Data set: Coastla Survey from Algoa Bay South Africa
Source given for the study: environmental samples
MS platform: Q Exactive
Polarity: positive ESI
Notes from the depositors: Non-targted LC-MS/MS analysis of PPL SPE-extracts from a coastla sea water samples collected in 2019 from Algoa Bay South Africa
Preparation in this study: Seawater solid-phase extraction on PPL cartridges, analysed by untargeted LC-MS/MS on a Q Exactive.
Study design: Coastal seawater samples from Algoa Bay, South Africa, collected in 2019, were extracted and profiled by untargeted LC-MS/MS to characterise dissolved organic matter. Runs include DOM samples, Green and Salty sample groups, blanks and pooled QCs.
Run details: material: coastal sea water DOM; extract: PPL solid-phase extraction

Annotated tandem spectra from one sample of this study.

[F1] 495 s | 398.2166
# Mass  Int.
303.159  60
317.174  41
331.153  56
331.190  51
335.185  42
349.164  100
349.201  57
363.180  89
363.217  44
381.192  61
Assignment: Ion C20H32NO7+, likely [M+NH4]+ of C20H28O7; structure open. Confidence 0.95.
Peaks: 303.159 C18H23O4+ (C2H9NO3 lost); 317.174 C19H25O4+ (CH7NO3 lost); 335.185 C19H27O5+ (CH5NO2 lost); 349.164 C19H25O6+ (CH7NO lost); 381.192 C20H29O7+ (NH3 lost)

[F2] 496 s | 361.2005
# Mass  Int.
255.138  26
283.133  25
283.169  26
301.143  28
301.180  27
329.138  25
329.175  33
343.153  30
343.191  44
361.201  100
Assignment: Composition C21H29O5+; not identified further. Confidence 1.00.
Peaks: 255.138 C17H19O2+ (C4H10O3 lost); 283.133 C18H19O3+ (C3H10O2 lost); 283.169 C19H23O2+ (C2H6O3 lost); 301.143 C18H21O4+ (C3H8O lost); 301.180 C19H25O3+ (C2H4O2 lost); 329.175 C20H25O4+ (CH4O lost); 343.191 C21H27O4+ (H2O lost); 361.201 C21H29O5+ precursor

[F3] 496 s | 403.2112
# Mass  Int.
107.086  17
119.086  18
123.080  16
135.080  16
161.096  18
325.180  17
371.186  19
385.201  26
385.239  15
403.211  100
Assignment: Composition C23H31O6+; not identified further. Confidence 1.00.
Peaks: 107.086 C8H11+; 119.086 C9H11+; 325.180 C21H25O3+ (C2H6O3 lost); 371.186 C22H27O5+ (CH4O lost); 385.201 C23H29O5+ (H2O lost); 403.211 C23H31O6+ precursor

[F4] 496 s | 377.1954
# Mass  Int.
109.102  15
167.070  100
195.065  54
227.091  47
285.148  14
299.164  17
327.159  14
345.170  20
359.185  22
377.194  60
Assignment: Composition C21H29O6+; not identified further. Class: Prenol lipids. Confidence 1.00.
Peaks: 109.102 C8H13+; 167.070 C9H11O3+; 195.065 C10H11O4+ (C11H18O2 lost); 285.148 C18H21O3+ (C3H8O3 lost); 299.164 C19H23O3+ (C2H6O3 lost); 327.159 C20H23O4+ (CH6O2 lost); 345.170 C20H25O5+ (CH4O lost); 359.185 C21H27O5+ (H2O lost); 377.194 C21H29O6+ precursor

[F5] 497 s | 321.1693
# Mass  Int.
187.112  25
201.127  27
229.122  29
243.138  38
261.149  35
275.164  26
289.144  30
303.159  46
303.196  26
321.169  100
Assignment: Composition C18H25O5+; not identified further. Confidence 1.00.
Peaks: 201.127 C14H17O+ (C4H8O4 lost); 229.122 C15H17O2+ (C3H8O3 lost); 243.138 C16H19O2+ (C2H6O3 lost); 261.149 C16H21O3+ (C2H4O2 lost); 275.164 C17H23O3+ (CH2O2 lost); 289.144 C17H21O4+ (CH4O lost); 303.159 C18H23O4+ (H2O lost); 321.169 C18H25O5+ precursor

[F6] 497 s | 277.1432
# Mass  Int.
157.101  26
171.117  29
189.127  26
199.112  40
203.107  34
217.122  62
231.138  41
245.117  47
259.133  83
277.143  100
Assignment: Composition C16H21O4+; not identified further. Confidence 1.00.
Peaks: 171.117 C13H15+ (C3H6O4 lost); 189.127 C13H17O+ (C3H4O3 lost); 199.112 C14H15O+ (C2H6O3 lost); 203.107 C13H15O2+ (C3H6O2 lost); 217.122 C14H17O2+ (C2H4O2 lost); 231.138 C15H19O2+ (CH2O2 lost); 245.117 C15H17O3+ (CH4O lost); 259.133 C16H19O3+ (H2O lost); 277.143 C16H21O4+ precursor

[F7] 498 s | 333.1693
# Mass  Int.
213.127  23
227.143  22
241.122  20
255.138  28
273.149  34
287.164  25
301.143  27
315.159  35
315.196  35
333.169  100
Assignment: Composition C19H25O5+; not identified further. Confidence 1.00.
Peaks: 213.127 C15H17O+ (C4H8O4 lost); 227.143 C16H19O+ (C3H6O4 lost); 241.122 C16H17O2+ (C3H8O3 lost); 255.138 C17H19O2+ (C2H6O3 lost); 273.149 C17H21O3+ (C2H4O2 lost); 287.164 C18H23O3+ (CH2O2 lost); 301.143 C18H21O4+ (CH4O lost); 315.159 C19H23O4+ (H2O lost); 333.169 C19H25O5+ precursor

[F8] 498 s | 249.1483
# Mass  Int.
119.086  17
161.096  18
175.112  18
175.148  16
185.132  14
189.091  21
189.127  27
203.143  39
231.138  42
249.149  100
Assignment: Ion C15H21O3+, likely [M+H]+ of C15H20O3; structure open. Confidence 0.81.
Peaks: 119.086 C9H11+ (C6H10O3 lost); 175.148 C13H19+ (C2H2O3 lost); 185.132 C14H17+ (CH2O2 + H2O lost); 189.091 C12H13O2+ (C3H8O lost); 189.127 C13H17O+ (C2H4O2 lost); 203.143 C14H19O+ (CH2O2 lost); 231.138 C15H19O2+ (H2O lost); 249.149 C15H21O3+ precursor

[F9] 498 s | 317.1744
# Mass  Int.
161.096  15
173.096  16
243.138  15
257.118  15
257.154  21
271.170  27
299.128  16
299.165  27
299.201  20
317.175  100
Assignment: Composition C19H25O4+; not identified further. Confidence 1.00.
Peaks: 243.138 C16H19O2+ (C3H6O2 lost); 257.118 C16H17O3+ (C3H8O lost); 257.154 C17H21O2+ (C2H4O2 lost); 271.170 C18H23O2+ (CH2O2 lost); 299.165 C19H23O3+ (H2O lost); 317.175 C19H25O4+ precursor

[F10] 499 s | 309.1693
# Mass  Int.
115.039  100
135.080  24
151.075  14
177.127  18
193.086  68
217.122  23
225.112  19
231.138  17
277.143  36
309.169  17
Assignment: Composition C17H25O5+; not identified further. Confidence 1.00.
Peaks: 115.039 C5H7O3+ (C12H18O2 lost); 151.075 C9H11O2+ (C8H14O3 lost); 177.127 C12H17O+ (C5H8O4 lost); 193.086 C11H13O3+ (C6H12O2 lost); 217.122 C14H17O2+ (C3H8O3 lost); 225.112 C12H17O4+ (C5H8O lost); 231.138 C15H19O2+ (C2H6O3 lost); 277.143 C16H21O4+ (CH4O lost); 309.169 C17H25O5+ precursor

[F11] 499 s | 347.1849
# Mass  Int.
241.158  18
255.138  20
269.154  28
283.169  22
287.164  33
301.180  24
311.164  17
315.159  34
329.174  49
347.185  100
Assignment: Composition C20H27O5+; not identified further. Confidence 1.00.
Peaks: 241.158 C17H21O+ (C3H6O4 lost); 255.138 C17H19O2+ (C3H8O3 lost); 269.154 C18H21O2+ (C2H6O3 lost); 283.169 C19H23O2+ (CH2O2 + H2O lost); 287.164 C18H23O3+ (C2H4O2 lost); 301.180 C19H25O3+ (CH2O2 lost); 311.164 C20H23O3+ (2 H2O lost); 315.159 C19H23O4+ (CH4O lost); 329.174 C20H25O4+ (H2O lost); 347.185 C20H27O5+ precursor

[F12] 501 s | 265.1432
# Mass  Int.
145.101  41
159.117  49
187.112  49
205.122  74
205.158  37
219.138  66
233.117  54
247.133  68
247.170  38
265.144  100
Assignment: Composition C15H21O4+; not identified further. Confidence 1.00.
Peaks: 205.122 C13H17O2+ (C2H4O2 lost); 219.138 C14H19O2+ (CH2O2 lost); 233.117 C14H17O3+ (CH4O lost); 247.133 C15H19O3+ (H2O lost); 265.144 C15H21O4+ precursor

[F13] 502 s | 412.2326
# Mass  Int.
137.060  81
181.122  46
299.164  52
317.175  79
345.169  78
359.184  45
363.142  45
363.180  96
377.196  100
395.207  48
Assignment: Ion C21H34NO7+, likely [M+NH4]+ of C21H30O7; structure open. Confidence 0.97.
Peaks: 137.060 C8H9O2+; 181.122 C11H17O2+; 299.164 C19H23O3+ (C2H11NO4 lost); 317.175 C19H25O4+ (C2H9NO3 lost); 345.169 C20H25O5+ (CH9NO2 lost); 363.180 C20H27O6+ (CH7NO lost); 377.196 C21H29O6+ (H2O + NH3 lost); 395.207 C21H31O7+ (NH3 lost)

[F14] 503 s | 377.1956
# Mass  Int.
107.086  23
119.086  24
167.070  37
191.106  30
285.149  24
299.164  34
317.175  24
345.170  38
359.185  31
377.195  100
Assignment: Composition C21H29O6+; not identified further. Class: Prenol lipids. Confidence 1.00.
Peaks: 107.086 C8H11+; 119.086 C9H11+; 167.070 C9H11O3+; 191.106 C12H15O2+ (C9H14O4 lost); 285.149 C18H21O3+ (C3H8O3 lost); 299.164 C19H23O3+ (C2H6O3 lost); 317.175 C19H25O4+ (C2H4O2 lost); 345.170 C20H25O5+ (CH4O lost); 359.185 C21H27O5+ (H2O lost); 377.195 C21H29O6+ precursor

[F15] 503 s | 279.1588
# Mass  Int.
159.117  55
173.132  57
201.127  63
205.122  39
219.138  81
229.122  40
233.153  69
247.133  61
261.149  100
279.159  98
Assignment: Ion C16H23O4+, likely [M+H]+ of C16H22O4; structure open. Confidence 0.88.
Peaks: 173.132 C13H17+ (C3H6O4 lost); 201.127 C14H17O+ (C2H6O3 lost); 205.122 C13H17O2+ (C3H6O2 lost); 219.138 C14H19O2+ (C2H4O2 lost); 229.122 C15H17O2+ (CH6O2 lost); 233.153 C15H21O2+ (CH2O2 lost); 247.133 C15H19O3+ (CH4O lost); 261.149 C16H21O3+ (H2O lost); 279.159 C16H23O4+ precursor

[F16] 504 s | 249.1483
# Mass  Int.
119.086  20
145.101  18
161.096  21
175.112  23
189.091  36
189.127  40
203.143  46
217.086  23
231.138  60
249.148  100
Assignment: Composition C15H21O3+; not identified further. Confidence 1.00.
Peaks: 119.086 C9H11+ (C6H10O3 lost); 189.091 C12H13O2+ (C3H8O lost); 189.127 C13H17O+ (C2H4O2 lost); 203.143 C14H19O+ (CH2O2 lost); 231.138 C15H19O2+ (H2O lost); 249.148 C15H21O3+ precursor

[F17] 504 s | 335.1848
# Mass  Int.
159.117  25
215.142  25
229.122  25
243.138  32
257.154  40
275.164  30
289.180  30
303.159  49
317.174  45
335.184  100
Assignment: Composition C19H27O5+; not identified further. Confidence 1.00.
Peaks: 215.142 C15H19O+ (C4H8O4 lost); 229.122 C15H17O2+ (C4H10O3 lost); 243.138 C16H19O2+ (C3H8O3 lost); 257.154 C17H21O2+ (C2H6O3 lost); 275.164 C17H23O3+ (C2H4O2 lost); 289.180 C18H25O3+ (CH2O2 lost); 303.159 C18H23O4+ (CH4O lost); 317.174 C19H25O4+ (H2O lost); 335.184 C19H27O5+ precursor

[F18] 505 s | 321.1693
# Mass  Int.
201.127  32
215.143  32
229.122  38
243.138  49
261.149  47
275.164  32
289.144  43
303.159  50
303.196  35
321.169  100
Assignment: Ion C18H25O5+, likely [M+H]+ of C18H24O5; structure open. Confidence 0.88.
Peaks: 201.127 C14H17O+ (C4H8O4 lost); 215.143 C15H19O+ (C3H6O4 lost); 229.122 C15H17O2+ (C3H8O3 lost); 243.138 C16H19O2+ (C2H6O3 lost); 261.149 C16H21O3+ (C2H4O2 lost); 275.164 C17H23O3+ (CH2O2 lost); 289.144 C17H21O4+ (CH4O lost); 303.159 C18H23O4+ (H2O lost); 321.169 C18H25O5+ precursor

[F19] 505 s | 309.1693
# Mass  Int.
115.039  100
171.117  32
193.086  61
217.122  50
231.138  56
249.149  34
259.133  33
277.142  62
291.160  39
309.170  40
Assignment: Composition C17H25O5+; not identified further. Confidence 1.00.
Peaks: 115.039 C5H7O3+ (C12H18O2 lost); 171.117 C13H15+ (C4H10O5 lost); 193.086 C11H13O3+ (C6H12O2 lost); 217.122 C14H17O2+ (C3H8O3 lost); 231.138 C15H19O2+ (C2H6O3 lost); 249.149 C15H21O3+ (C2H4O2 lost); 259.133 C16H19O3+ (CH6O2 lost); 291.160 C17H23O4+ (H2O lost); 309.170 C17H25O5+ precursor

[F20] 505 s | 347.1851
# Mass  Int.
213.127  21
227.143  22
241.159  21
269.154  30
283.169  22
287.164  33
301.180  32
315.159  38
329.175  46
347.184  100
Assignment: Composition C20H27O5+; not identified further. Confidence 0.99.
Peaks: 213.127 C15H17O+ (C5H10O4 lost); 227.143 C16H19O+ (C4H8O4 lost); 241.159 C17H21O+ (C3H6O4 lost); 269.154 C18H21O2+ (C2H6O3 lost); 283.169 C19H23O2+ (CH2O2 + H2O lost); 287.164 C18H23O3+ (C2H4O2 lost); 301.180 C19H25O3+ (CH2O2 lost); 315.159 C19H23O4+ (CH4O lost); 329.175 C20H25O4+ (H2O lost); 347.184 C20H27O5+ precursor

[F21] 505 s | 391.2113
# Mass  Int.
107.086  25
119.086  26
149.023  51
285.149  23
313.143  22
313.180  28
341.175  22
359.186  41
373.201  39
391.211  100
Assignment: Composition C22H31O6+; not identified further. Confidence 1.00.
Peaks: 107.086 C8H11+; 119.086 C9H11+; 149.023 C8H5O3+; 285.149 C18H21O3+ (C4H10O3 lost); 313.143 C19H21O4+ (C3H10O2 lost); 313.180 C20H25O3+ (C2H6O3 lost); 341.175 C21H25O4+ (CH6O2 lost); 359.186 C21H27O5+ (CH4O lost); 373.201 C22H29O5+ (H2O lost); 391.211 C22H31O6+ precursor

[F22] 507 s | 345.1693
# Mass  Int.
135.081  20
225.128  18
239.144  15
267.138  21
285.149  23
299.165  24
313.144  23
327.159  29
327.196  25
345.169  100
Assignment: Composition C20H25O5+; not identified further. Confidence 1.00.
Peaks: 225.128 C16H17O+ (C4H8O4 lost); 239.144 C17H19O+ (C3H6O4 lost); 267.138 C18H19O2+ (C2H6O3 lost); 285.149 C18H21O3+ (C2H4O2 lost); 299.165 C19H23O3+ (CH2O2 lost); 313.144 C19H21O4+ (CH4O lost); 327.159 C20H23O4+ (H2O lost); 345.169 C20H25O5+ precursor

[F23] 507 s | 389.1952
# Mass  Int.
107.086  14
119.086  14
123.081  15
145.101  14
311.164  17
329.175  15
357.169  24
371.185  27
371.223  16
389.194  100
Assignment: Composition C22H29O6+; not identified further. Confidence 1.00.
Peaks: 107.086 C8H11+; 119.086 C9H11+; 311.164 C20H23O3+ (C2H6O3 lost); 329.175 C20H25O4+ (C2H4O2 lost); 357.169 C21H25O5+ (CH4O lost); 371.185 C22H27O5+ (H2O lost); 389.194 C22H29O6+ precursor

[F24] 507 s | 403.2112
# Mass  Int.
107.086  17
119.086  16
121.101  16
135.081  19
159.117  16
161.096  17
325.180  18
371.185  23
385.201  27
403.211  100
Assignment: Composition C23H31O6+; not identified further. Confidence 1.00.
Peaks: 107.086 C8H11+; 119.086 C9H11+; 325.180 C21H25O3+ (C2H6O3 lost); 371.185 C22H27O5+ (CH4O lost); 385.201 C23H29O5+ (H2O lost); 403.211 C23H31O6+ precursor

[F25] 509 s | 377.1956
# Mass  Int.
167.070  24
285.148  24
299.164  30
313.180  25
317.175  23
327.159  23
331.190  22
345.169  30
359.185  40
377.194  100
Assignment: Composition C21H29O6+; not identified further. Confidence 1.00.
Peaks: 167.070 C9H11O3+; 285.148 C18H21O3+ (C3H8O3 lost); 299.164 C19H23O3+ (C2H6O3 lost); 313.180 C20H25O3+ (CH2O2 + H2O lost); 317.175 C19H25O4+ (C2H4O2 lost); 327.159 C20H23O4+ (CH6O2 lost); 331.190 C20H27O4+ (CH2O2 lost); 345.169 C20H25O5+ (CH4O lost); 359.185 C21H27O5+ (H2O lost); 377.194 C21H29O6+ precursor

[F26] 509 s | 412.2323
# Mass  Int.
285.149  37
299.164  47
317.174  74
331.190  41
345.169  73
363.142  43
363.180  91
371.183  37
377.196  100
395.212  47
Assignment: Ion C21H34NO7+, likely [M+NH4]+ of C21H30O7; structure open. Confidence 0.96.
Peaks: 285.149 C18H21O3+ (C3H13NO4 lost); 299.164 C19H23O3+ (C2H11NO4 lost); 317.174 C19H25O4+ (C2H9NO3 lost); 331.190 C20H27O4+ (CH7NO3 lost); 345.169 C20H25O5+ (CH9NO2 lost); 363.180 C20H27O6+ (CH7NO lost); 377.196 C21H29O6+ (H2O + NH3 lost)

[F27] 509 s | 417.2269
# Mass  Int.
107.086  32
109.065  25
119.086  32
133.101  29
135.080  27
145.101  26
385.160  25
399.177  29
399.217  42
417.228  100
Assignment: Composition C24H33O6+; not identified further. Confidence 1.00.
Peaks: 107.086 C8H11+; 109.065 C7H9O+; 119.086 C9H11+; 399.217 C24H31O5+ (H2O lost); 417.228 C24H33O6+ precursor

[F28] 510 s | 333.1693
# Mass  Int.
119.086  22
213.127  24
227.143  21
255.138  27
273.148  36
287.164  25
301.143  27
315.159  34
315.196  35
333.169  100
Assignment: Composition C19H25O5+; not identified further. Confidence 1.00.
Peaks: 119.086 C9H11+; 213.127 C15H17O+ (C4H8O4 lost); 227.143 C16H19O+ (C3H6O4 lost); 255.138 C17H19O2+ (C2H6O3 lost); 273.148 C17H21O3+ (C2H4O2 lost); 287.164 C18H23O3+ (CH2O2 lost); 301.143 C18H21O4+ (CH4O lost); 315.159 C19H23O4+ (H2O lost); 333.169 C19H25O5+ precursor

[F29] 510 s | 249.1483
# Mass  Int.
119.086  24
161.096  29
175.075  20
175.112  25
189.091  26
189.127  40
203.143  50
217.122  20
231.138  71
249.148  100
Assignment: Composition C15H21O3+; not identified further. Class: Prenol lipids. Confidence 1.00.
Peaks: 119.086 C9H11+ (C6H10O3 lost); 175.075 C11H11O2+ (C4H10O lost); 189.091 C12H13O2+ (C3H8O lost); 189.127 C13H17O+ (C2H4O2 lost); 203.143 C14H19O+ (CH2O2 lost); 217.122 C14H17O2+ (CH4O lost); 231.138 C15H19O2+ (H2O lost); 249.148 C15H21O3+ precursor

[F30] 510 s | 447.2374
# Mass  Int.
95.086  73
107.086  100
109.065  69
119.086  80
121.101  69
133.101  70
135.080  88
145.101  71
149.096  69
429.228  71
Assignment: Composition C25H35O7+; not identified further. Confidence 1.00.
Peaks: 95.086 C7H11+; 107.086 C8H11+; 109.065 C7H9O+; 119.086 C9H11+; 429.228 C25H33O6+ (H2O lost)
